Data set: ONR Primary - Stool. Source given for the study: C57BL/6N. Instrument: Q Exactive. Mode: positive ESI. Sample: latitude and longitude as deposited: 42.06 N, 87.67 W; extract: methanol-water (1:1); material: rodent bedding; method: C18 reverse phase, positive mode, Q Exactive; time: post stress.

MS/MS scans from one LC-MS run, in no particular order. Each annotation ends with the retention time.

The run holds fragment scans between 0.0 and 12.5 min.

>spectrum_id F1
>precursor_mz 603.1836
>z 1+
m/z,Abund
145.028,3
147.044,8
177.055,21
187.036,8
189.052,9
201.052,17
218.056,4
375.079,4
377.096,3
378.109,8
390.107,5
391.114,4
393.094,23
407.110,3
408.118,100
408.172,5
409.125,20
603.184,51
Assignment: Likely formula C31H32O11 ([M+Na]+, ion C31H32NaO11+). Likely class: 2-arylbenzofuran flavonoids. (p = 0.97). It comes off at 259 s.
Ranked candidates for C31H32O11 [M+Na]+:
- COc1cc(C(=O)C(CO)Oc2c(OC)cc(C3Oc4c(OC)cc(C=CC=O)cc4C3CO)cc2OC)ccc1O (in silico) (16%)
- other (84%)
Annotated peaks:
- 147.044 = C9H7O2+
- 177.055 = C10H9O3+
- 187.036 = C9H8NaO3+
- 189.052 = C9H10NaO3+
- 201.052 = C10H10NaO3+
- 393.094 = C20H18NaO7+
- 408.118 = C21H21NaO7+•
- 409.125 = C21H22NaO7+
- 603.184 = precursor

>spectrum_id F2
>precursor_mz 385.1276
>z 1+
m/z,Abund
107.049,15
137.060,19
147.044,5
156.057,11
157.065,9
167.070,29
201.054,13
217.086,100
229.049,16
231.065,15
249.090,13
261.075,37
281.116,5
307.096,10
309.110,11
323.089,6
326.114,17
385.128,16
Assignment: Likely formula C21H20O7 ([M+H]+, ion C21H21O7+). (p = 0.82). It comes off at 283 s.
Annotated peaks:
- 107.049 = C7H7O+
- 137.060 = C8H9O2+
- 147.044 = C9H7O2+
- 156.057 = C11H8O+•
- 157.065 = C11H9O+
- 167.070 = C9H11O3+
- 201.054 = C12H9O3+
- 217.086 = C13H13O3+
- 229.049 = C13H9O4+
- 231.065 = C13H11O4+
- 249.090 = C17H13O2+
- 261.075 = C14H13O5+
- 281.116 = C18H17O3+
- 307.096 = C19H15O4+ loss of C2H6O3
- 326.114 = C19H18O5+•
- 385.128 = precursor

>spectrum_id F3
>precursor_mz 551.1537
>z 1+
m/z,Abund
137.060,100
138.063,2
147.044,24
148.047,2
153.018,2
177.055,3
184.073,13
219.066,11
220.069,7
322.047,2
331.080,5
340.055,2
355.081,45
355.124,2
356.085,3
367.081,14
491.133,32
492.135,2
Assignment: Likely formula C29H26O11 ([M+H]+, ion C29H27O11+). (p = 0.94). It comes off at 282 s.
Annotated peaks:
- 137.060 = C8H9O2+
- 147.044 = C9H7O2+
- 184.073 = C9H12O4+•
- 219.066 = C12H11O4+
- 331.080 = C17H15O7+
- 355.081 = C19H15O7+
- 367.081 = C20H15O7+
- 491.133 = C27H23O9+ loss of C2H4O2

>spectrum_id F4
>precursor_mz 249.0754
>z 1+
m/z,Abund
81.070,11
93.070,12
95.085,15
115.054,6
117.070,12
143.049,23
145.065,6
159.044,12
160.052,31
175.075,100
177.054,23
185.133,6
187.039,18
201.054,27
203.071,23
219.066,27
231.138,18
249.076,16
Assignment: Ion formula C13H13O5+; adduct and structure open. (p = 0.99). It comes off at 241 s.
Annotated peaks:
- 81.070 = C6H9+
- 93.070 = C7H9+
- 115.054 = C9H7+
- 117.070 = C9H9+
- 143.049 = C10H7O+
- 145.065 = C10H9O+
- 159.044 = C10H7O2+ loss of C3H6O3
- 160.052 = C10H8O2+•
- 175.075 = C11H11O2+ loss of C2H2O3
- 177.054 = C10H9O3+ loss of C3H4O2
- 187.039 = C11H7O3+ loss of C2H6O2
- 201.054 = C12H9O3+ loss of CH4O2
- 203.071 = C12H11O3+ loss of CH2O2
- 219.066 = C12H11O4+ loss of CH2O
- 249.076 = precursor

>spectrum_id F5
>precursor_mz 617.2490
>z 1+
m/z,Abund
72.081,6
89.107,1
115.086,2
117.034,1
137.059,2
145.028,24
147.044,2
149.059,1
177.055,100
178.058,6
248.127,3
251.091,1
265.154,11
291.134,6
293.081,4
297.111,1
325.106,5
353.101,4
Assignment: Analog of Diferuloyl putrescine (COc1cc(C=CC(=O)NCCCCNC(=O)C=Cc2ccc(O)c(OC)c2)ccc1O); mass difference +176.0473, +C10H8O3. Ion C34H37N2O9+, neutral C34H36N2O9. Probably a feruloyl group added; the site is not known. The link is tentative. It comes off at 265 s.
Annotated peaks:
- 115.086 = C5H11N2O+
- 117.034 = C8H5O+
- 145.028 = C9H5O2+
- 149.059 = C9H9O2+
- 177.055 = C10H9O3+
- 248.127 = C14H18NO3+
- 265.154 = C14H21N2O3+
- 291.134 = C15H19N2O4+
- 293.081 = C18H13O4+
- 325.106 = C19H17O5+
- 353.101 = C20H17O6+

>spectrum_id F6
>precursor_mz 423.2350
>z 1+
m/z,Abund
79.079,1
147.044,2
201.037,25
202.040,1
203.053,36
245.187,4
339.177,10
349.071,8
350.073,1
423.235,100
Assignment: Likely formula C21H36O7 ([M+Na]+, ion C21H36NaO7+). (p = 0.97). It comes off at 245 s.
Annotated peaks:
- 147.044 = C9H7O2+
- 201.037 = C6H10NaO6+
- 203.053 = C6H12NaO6+
- 245.187 = C15H26NaO+
- 339.177 = C16H28NaO6+ loss of C5H8O
- 423.235 = precursor

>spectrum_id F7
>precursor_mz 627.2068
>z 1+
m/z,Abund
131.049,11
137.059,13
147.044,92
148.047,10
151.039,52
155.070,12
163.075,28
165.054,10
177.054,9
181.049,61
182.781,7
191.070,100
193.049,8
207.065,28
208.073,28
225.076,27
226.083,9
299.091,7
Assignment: Ion formula C32H35O13+; adduct and structure open. (p = 0.97). It comes off at 257 s.
Annotated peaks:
- 131.049 = C9H7O+
- 137.059 = C8H9O2+
- 147.044 = C9H7O2+
- 151.039 = C8H7O3+
- 155.070 = C8H11O3+
- 163.075 = C10H11O2+
- 165.054 = C9H9O3+
- 177.054 = C10H9O3+
- 181.049 = C9H9O4+
- 191.070 = C11H11O3+
- 193.049 = C10H9O4+
- 207.065 = C11H11O4+
- 208.073 = C11H12O4+•
- 225.076 = C11H13O5+
- 299.091 = C17H15O5+

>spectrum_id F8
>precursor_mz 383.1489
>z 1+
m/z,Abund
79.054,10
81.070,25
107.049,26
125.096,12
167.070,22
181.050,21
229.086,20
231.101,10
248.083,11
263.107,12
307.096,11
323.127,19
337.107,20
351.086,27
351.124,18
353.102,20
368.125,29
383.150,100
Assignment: Ion formula C22H23O6+; adduct and structure open. (p = 0.99). It comes off at 251 s.
Annotated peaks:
- 79.054 = C6H7+
- 81.070 = C6H9+
- 107.049 = C7H7O+
- 125.096 = C8H13O+
- 167.070 = C9H11O3+
- 181.050 = C9H9O4+
- 229.086 = C14H13O3+
- 231.101 = C14H15O3+
- 248.083 = C17H12O2+•
- 263.107 = C18H15O2+
- 307.096 = C19H15O4+ loss of C3H8O2
- 323.127 = C20H19O4+ loss of C2H4O2
- 337.107 = C20H17O5+ loss of C2H6O
- 353.102 = C20H17O6+ loss of C2H6
- 368.125 = C21H20O6+•
- 383.150 = precursor

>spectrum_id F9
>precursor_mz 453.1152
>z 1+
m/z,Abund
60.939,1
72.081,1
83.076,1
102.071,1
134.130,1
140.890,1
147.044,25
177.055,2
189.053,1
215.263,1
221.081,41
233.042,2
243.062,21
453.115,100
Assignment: Likely formula C22H22O9 ([M+Na]+, ion C22H22NaO9+). (p = 0.97). It comes off at 242 s.
Annotated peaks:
- 147.044 = C9H7O2+
- 177.055 = C10H9O3+
- 221.081 = C12H13O4+
- 233.042 = C10H10NaO5+
- 243.062 = C12H12NaO4+
- 453.115 = precursor

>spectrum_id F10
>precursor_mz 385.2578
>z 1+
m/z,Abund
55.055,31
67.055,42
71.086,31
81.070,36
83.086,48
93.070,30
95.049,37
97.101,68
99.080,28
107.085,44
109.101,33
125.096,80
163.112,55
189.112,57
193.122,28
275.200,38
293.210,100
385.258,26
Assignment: Ion formula C21H37O6+; adduct and structure open. (p = 0.99). It comes off at 268 s.
Annotated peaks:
- 55.055 = C4H7+
- 67.055 = C5H7+
- 71.086 = C5H11+
- 81.070 = C6H9+
- 83.086 = C6H11+
- 93.070 = C7H9+
- 95.049 = C6H7O+
- 97.101 = C7H13+
- 99.080 = C6H11O+
- 107.085 = C8H11+
- 109.101 = C8H13+
- 125.096 = C8H13O+
- 163.112 = C11H15O+
- 189.112 = C9H17O4+
- 193.122 = C12H17O2+
- 275.200 = C18H27O2+
- 293.210 = C18H29O3+ loss of C3H8O3
- 385.258 = precursor

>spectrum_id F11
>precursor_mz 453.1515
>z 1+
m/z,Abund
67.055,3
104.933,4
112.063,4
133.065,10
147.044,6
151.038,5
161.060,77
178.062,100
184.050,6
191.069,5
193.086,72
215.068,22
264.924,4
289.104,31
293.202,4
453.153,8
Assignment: Likely formula C23H26O8 ([M+Na]+, ion C23H26NaO8+). (p = 0.94). It comes off at 277 s.
Ranked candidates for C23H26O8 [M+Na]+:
- COc1cc(C=CCOC(=O)C=Cc2ccc(O)cc2)cc(OC)c1OC(CO)CO (in silico) (14%)
- other (86%)
Annotated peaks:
- 133.065 = C9H9O+
- 147.044 = C9H7O2+
- 151.038 = C8H7O3+
- 161.060 = C10H9O2+
- 178.062 = C10H10O3+•
- 193.086 = C11H13O3+
- 215.068 = C11H12NaO3+
- 289.104 = C14H18NaO5+
- 453.153 = precursor

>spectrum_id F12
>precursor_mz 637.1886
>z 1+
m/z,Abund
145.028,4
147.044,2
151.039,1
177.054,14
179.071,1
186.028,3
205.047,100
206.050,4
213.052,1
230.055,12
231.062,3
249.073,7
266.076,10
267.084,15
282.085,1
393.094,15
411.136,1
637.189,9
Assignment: Likely formula C31H34O13 ([M+Na]+, ion C31H34NaO13+). (p = 0.98). It comes off at 240 s.
Annotated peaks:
- 177.054 = C10H9O3+
- 205.047 = C9H10NaO4+
- 230.055 = C11H11NaO4+•
- 249.073 = C11H14NaO5+
- 267.084 = C11H16NaO6+
- 393.094 = C20H18NaO7+
- 637.189 = precursor

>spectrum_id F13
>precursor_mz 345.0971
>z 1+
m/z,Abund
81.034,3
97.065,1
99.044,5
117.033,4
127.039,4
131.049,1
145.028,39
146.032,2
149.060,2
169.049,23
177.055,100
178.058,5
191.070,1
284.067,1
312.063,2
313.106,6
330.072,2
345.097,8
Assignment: Tentative composition C18H17O7+. (p = 0.57). It comes off at 288 s.
Ranked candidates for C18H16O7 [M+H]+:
- COc1cc(C=CC(=O)Oc2ccc(C(=O)O)cc2OC)ccc1O (24%)
- COC(=O)c1ccc(OC(=O)C=Cc2ccc(O)c(OC)c2)c(O)c1 (12%)
- other (64%)
Annotated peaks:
- 99.044 = C5H7O2+
- 127.039 = C6H7O3+
- 145.028 = C9H5O2+
- 169.049 = C8H9O4+
- 177.055 = C10H9O3+
- 345.097 = precursor

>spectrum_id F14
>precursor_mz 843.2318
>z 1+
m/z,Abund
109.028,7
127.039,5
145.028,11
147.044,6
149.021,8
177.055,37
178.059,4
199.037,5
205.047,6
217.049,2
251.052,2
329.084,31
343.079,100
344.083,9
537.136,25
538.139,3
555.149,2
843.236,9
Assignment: Smiglaside C (Not validated), COc1cc(C=CC(=O)OCC2OC(CO)(OC3OC(COC(C)=O)C(OC(C)=O)C(O)C3OC(C)=O)C(OC(=O)C=Cc3ccc(O)c(OC)c3)C2O)ccc1O or a close isomer (C38H44O20, [M+Na]+). Likely class: Carboxylic acids and derivatives. (p = 0.93). It comes off at 259 s.
Ranked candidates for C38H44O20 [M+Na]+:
- Smiglaside C (Not validated), COc1cc(C=CC(=O)OCC2OC(CO)(OC3OC(COC(C)=O)C(OC(C)=O)C(O)C3OC(C)=O)C(OC(=O)C=Cc3ccc(O)c(OC)c3)C2O)ccc1O (41%)
- COc1cc(C=CC(=O)OCC2OC(COC(C)=O)(OC3OC(COC(C)=O)C(O)C(O)C3OC(C)=O)C(OC(=O)C=Cc3ccc(O)c(OC)c3)C2O)ccc1O (4%)
- other (55%)
Annotated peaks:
- 109.028 = C6H5O2+
- 127.039 = C6H7O3+
- 145.028 = C9H5O2+
- 147.044 = C9H7O2+
- 149.021 = C6H6NaO3+
- 177.055 = C10H9O3+
- 199.037 = C10H8NaO3+
- 205.047 = C9H10NaO4+
- 329.084 = C12H18NaO9+
- 343.079 = C16H16NaO7+
- 537.136 = C26H26NaO11+
- 843.236 = precursor

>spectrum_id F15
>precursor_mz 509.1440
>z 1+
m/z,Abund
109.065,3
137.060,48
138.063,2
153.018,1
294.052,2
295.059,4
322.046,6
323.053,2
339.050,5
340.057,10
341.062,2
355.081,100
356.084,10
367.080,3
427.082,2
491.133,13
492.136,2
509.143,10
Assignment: Ion formula C27H25O10+; adduct and structure open. (p = 0.98). It comes off at 242 s.
Annotated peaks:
- 137.060 = C8H9O2+
- 295.059 = C17H11O5+
- 339.050 = C18H11O7+
- 355.081 = C19H15O7+
- 491.133 = C27H23O9+ loss of H2O
- 509.143 = precursor

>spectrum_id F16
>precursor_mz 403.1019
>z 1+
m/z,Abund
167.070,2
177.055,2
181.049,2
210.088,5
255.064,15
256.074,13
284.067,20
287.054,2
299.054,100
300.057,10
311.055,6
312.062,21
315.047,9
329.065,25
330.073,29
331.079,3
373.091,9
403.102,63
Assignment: Likely formula C20H18O9 ([M+H]+, ion C20H19O9+). (p = 0.98). It comes off at 259 s.
Annotated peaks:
- 255.064 = C15H11O4+
- 256.074 = C15H12O4+•
- 284.067 = C16H12O5+•
- 299.054 = C16H11O6+
- 311.055 = C17H11O6+ loss of C3H8O3
- 312.062 = C17H12O6+•
- 329.065 = C17H13O7+ loss of C3H6O2
- 330.073 = C17H14O7+•
- 373.091 = C19H17O8+ loss of CH2O
- 403.102 = precursor

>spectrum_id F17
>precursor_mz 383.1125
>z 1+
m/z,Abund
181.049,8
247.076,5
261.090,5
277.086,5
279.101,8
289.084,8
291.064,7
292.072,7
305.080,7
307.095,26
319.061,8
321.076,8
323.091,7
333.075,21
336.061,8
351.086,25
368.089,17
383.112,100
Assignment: Ion formula C21H19O7+; adduct and structure open. (p = 1.00). It comes off at 245 s.
Annotated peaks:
- 181.049 = C9H9O4+
- 247.076 = C17H11O2+
- 261.090 = C18H13O2+
- 277.086 = C18H13O3+
- 279.101 = C18H15O3+
- 291.064 = C18H11O4+ loss of C3H8O3
- 292.072 = C18H12O4+•
- 305.080 = C19H13O4+ loss of C2H6O3
- 307.095 = C19H15O4+ loss of C2H4O3
- 319.061 = C19H11O5+ loss of C2H8O2
- 321.076 = C19H13O5+ loss of C2H6O2
- 323.091 = C19H15O5+ loss of C2H4O2
- 333.075 = C20H13O5+ loss of CH6O2
- 336.061 = C19H12O6+•
- 351.086 = C20H15O6+ loss of CH4O
- 368.089 = C20H16O7+•
- 383.112 = precursor

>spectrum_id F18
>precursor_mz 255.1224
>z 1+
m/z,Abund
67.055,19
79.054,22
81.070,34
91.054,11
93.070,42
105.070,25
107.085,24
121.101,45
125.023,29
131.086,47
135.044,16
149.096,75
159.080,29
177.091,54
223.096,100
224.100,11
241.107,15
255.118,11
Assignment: Likely formula C13H18O5 ([M+H]+, ion C13H19O5+). (p = 0.97). It comes off at 274 s.
Ranked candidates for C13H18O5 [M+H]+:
- Arthrianhydride B, CCCCCCC1=C(CC(=O)OC)C(=O)OC1=O (24%)
- COC(=O)CCCCCCC1=C(C)C(=O)OC1=O (in silico) (3%)
- other (73%)
Annotated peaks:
- 67.055 = C5H7+
- 79.054 = C6H7+
- 81.070 = C6H9+
- 91.054 = C7H7+
- 93.070 = C7H9+
- 105.070 = C8H9+
- 107.085 = C8H11+
- 121.101 = C9H13+
- 125.023 = C6H5O3+
- 131.086 = C10H11+
- 135.044 = C8H7O2+
- 149.096 = C10H13O+
- 159.080 = C11H11O+ loss of C2H8O4
- 177.091 = C11H13O2+ loss of C2H6O3
- 223.096 = C12H15O4+ loss of CH4O
- 241.107 = C12H17O5+ loss of CH2

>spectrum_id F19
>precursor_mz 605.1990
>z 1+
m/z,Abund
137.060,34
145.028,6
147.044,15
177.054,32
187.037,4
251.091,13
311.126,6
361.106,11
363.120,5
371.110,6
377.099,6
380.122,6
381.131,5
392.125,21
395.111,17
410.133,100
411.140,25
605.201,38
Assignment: Likely formula C31H34O11 ([M+Na]+, ion C31H34NaO11+). (p = 0.99). It comes off at 241 s.
Annotated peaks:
- 137.060 = C8H9O2+
- 145.028 = C9H5O2+
- 147.044 = C9H7O2+
- 177.054 = C10H9O3+
- 187.037 = C9H8NaO3+
- 251.091 = C13H15O5+
- 311.126 = C17H20NaO4+
- 361.106 = C22H17O5+
- 363.120 = C20H20NaO5+
- 371.110 = C18H20NaO7+
- 377.099 = C20H18NaO6+
- 381.131 = C20H22NaO6+
- 392.125 = C23H20O6+•
- 410.133 = C21H23NaO7+•
- 411.140 = C21H24NaO7+
- 605.201 = precursor

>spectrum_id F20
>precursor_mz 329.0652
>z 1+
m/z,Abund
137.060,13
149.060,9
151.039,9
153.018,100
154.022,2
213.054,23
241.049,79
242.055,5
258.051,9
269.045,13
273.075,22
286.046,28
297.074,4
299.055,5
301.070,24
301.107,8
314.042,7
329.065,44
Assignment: Ion formula C17H13O7+; adduct and structure open. (p = 1.00). It comes off at 283 s.
Annotated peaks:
- 149.060 = C9H9O2+
- 151.039 = C8H7O3+
- 153.018 = C7H5O4+
- 213.054 = C13H9O3+
- 241.049 = C14H9O4+ loss of C3H4O3
- 269.045 = C15H9O5+ loss of C2H4O2
- 273.075 = C15H13O5+ loss of C2O2
- 286.046 = C15H10O6+•
- 299.055 = C16H11O6+ loss of CH2O
- 301.070 = C16H13O6+ loss of CO
- 329.065 = precursor

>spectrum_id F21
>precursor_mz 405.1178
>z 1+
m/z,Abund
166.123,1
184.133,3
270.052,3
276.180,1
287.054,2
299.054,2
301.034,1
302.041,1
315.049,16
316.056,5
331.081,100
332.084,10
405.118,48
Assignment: Likely formula C20H20O9 ([M+H]+, ion C20H21O9+). Likely class: Flavonoids. (p = 0.91). It comes off at 240 s.
Annotated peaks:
- 315.049 = C16H11O7+ loss of C4H10O2
- 331.081 = C17H15O7+ loss of C3H6O2
- 405.118 = precursor

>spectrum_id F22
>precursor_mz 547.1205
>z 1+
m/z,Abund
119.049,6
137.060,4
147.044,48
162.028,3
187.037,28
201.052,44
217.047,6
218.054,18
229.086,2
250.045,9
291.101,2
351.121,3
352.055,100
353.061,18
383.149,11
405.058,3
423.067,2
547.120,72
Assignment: Likely formula C27H24O11 ([M+Na]+, ion C27H24NaO11+). (p = 0.96). It comes off at 275 s.
Annotated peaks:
- 119.049 = C8H7O+
- 147.044 = C9H7O2+
- 187.037 = C9H8NaO3+
- 201.052 = C10H10NaO3+
- 217.047 = C10H10NaO4+
- 218.054 = C10H11NaO4+•
- 352.055 = C17H13NaO7+•
- 547.120 = precursor

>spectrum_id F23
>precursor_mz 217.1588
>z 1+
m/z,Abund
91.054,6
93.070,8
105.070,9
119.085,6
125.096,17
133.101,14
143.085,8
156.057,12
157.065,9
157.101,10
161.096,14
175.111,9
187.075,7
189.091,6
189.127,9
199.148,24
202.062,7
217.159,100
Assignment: Ion formula C15H21O+; adduct and structure open. (p = 1.00). It comes off at 258 s.
Annotated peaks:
- 91.054 = C7H7+
- 93.070 = C7H9+
- 105.070 = C8H9+
- 119.085 = C9H11+ loss of C6H10O
- 125.096 = C8H13O+ loss of C7H8
- 133.101 = C10H13+ loss of C5H8O
- 143.085 = C11H11+ loss of C4H10O
- 157.101 = C12H13+ loss of C3H8O
- 161.096 = C11H13O+ loss of C4H8
- 175.111 = C12H15O+ loss of C3H6
- 189.127 = C13H17O+ loss of C2H4
- 199.148 = C15H19+ loss of H2O
- 217.159 = precursor

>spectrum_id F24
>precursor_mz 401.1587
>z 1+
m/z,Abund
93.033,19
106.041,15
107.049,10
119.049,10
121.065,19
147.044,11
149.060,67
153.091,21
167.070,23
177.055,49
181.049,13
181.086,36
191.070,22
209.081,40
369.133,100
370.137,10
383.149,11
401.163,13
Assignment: Ion formula C22H25O7+; adduct and structure open. (p = 1.00). It comes off at 264 s.
Annotated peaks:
- 93.033 = C6H5O+
- 106.041 = C7H6O+•
- 107.049 = C7H7O+
- 119.049 = C8H7O+
- 121.065 = C8H9O+
- 147.044 = C9H7O2+
- 149.060 = C9H9O2+
- 153.091 = C9H13O2+
- 167.070 = C9H11O3+
- 177.055 = C10H9O3+
- 181.049 = C9H9O4+
- 181.086 = C10H13O3+
- 191.070 = C11H11O3+
- 209.081 = C11H13O4+
- 369.133 = C21H21O6+ loss of CH4O
- 383.149 = C22H23O6+ loss of H2O
- 401.163 = precursor

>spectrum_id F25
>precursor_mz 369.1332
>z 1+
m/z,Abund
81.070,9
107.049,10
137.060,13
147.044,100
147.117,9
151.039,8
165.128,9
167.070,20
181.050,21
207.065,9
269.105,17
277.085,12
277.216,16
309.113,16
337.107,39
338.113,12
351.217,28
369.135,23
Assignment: Tentative composition C21H21O6+. (p = 0.78). It comes off at 263 s.
Annotated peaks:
- 81.070 = C6H9+
- 107.049 = C7H7O+
- 137.060 = C8H9O2+
- 147.044 = C9H7O2+
- 147.117 = C11H15+
- 151.039 = C8H7O3+
- 167.070 = C9H11O3+
- 181.050 = C9H9O4+
- 207.065 = C11H11O4+
- 277.085 = C18H13O3+ loss of C3H8O3
- 309.113 = C19H17O4+ loss of C2H4O2
- 337.107 = C20H17O5+ loss of CH4O
- 369.135 = precursor

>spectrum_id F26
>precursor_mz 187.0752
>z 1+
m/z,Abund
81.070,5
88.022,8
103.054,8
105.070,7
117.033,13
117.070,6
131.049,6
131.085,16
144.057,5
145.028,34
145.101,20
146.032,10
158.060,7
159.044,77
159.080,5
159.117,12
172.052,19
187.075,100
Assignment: Ion formula C12H11O2+; adduct and structure open. (p = 0.99). It comes off at 242 s.
Annotated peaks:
- 103.054 = C8H7+ loss of C4H4O2
- 105.070 = C8H9+ loss of C4H2O2
- 117.033 = C8H5O+ loss of C4H6O
- 117.070 = C9H9+ loss of C3H2O2
- 131.049 = C9H7O+ loss of C3H4O
- 131.085 = C10H11+ loss of C2O2
- 145.028 = C9H5O2+ loss of C3H6
- 159.044 = C10H7O2+ loss of C2H4
- 159.080 = C11H11O+ loss of CO
- 172.052 = C11H8O2+•
- 187.075 = precursor

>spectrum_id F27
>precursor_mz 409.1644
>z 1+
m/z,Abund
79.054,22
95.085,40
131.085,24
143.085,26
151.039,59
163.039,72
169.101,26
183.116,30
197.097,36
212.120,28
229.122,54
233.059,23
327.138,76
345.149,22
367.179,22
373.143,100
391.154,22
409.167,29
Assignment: Tentative composition C24H25O6+. (p = 0.53). It comes off at 253 s.
Annotated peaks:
- 79.054 = C6H7+
- 95.085 = C7H11+
- 131.085 = C10H11+
- 143.085 = C11H11+
- 151.039 = C8H7O3+
- 163.039 = C9H7O3+
- 169.101 = C13H13+
- 183.116 = C14H15+
- 197.097 = C14H13O+
- 212.120 = C15H16O+•
- 229.122 = C15H17O2+
- 233.059 = C16H9O2+
- 327.138 = C23H19O2+ loss of CH6O4
- 345.149 = C23H21O3+ loss of CH2O2 + H2O
- 373.143 = C24H21O4+ loss of 2 H2O
- 391.154 = C24H23O5+ loss of H2O
- 409.167 = precursor

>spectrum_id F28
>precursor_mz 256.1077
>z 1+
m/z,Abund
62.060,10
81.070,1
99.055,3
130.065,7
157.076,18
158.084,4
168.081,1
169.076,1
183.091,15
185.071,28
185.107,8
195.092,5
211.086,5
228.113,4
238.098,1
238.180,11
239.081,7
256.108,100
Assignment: Ion formula C14H14N3O2+; adduct and structure open. (p = 1.00). It comes off at 259 s.
Annotated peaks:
- 62.060 = C2H8NO+
- 81.070 = C6H9+
- 99.055 = C4H7N2O+
- 130.065 = C9H8N+
- 157.076 = C10H9N2+ loss of C4H5NO2
- 158.084 = C10H10N2+•
- 168.081 = C12H10N+ loss of C2H4N2O2
- 169.076 = C11H9N2+ loss of C3H5NO2
- 183.091 = C12H11N2+ loss of C2H3NO2
- 185.071 = C11H9N2O+ loss of C3H5NO
- 185.107 = C12H13N2+ loss of C2HNO2
- 195.092 = C13H11N2+ loss of CH3NO2
- 211.086 = C13H11N2O+ loss of CH3NO
- 228.113 = C13H14N3O+ loss of CO
- 238.098 = C14H12N3O+ loss of H2O
- 239.081 = C14H11N2O2+ loss of NH3
- 256.108 = precursor
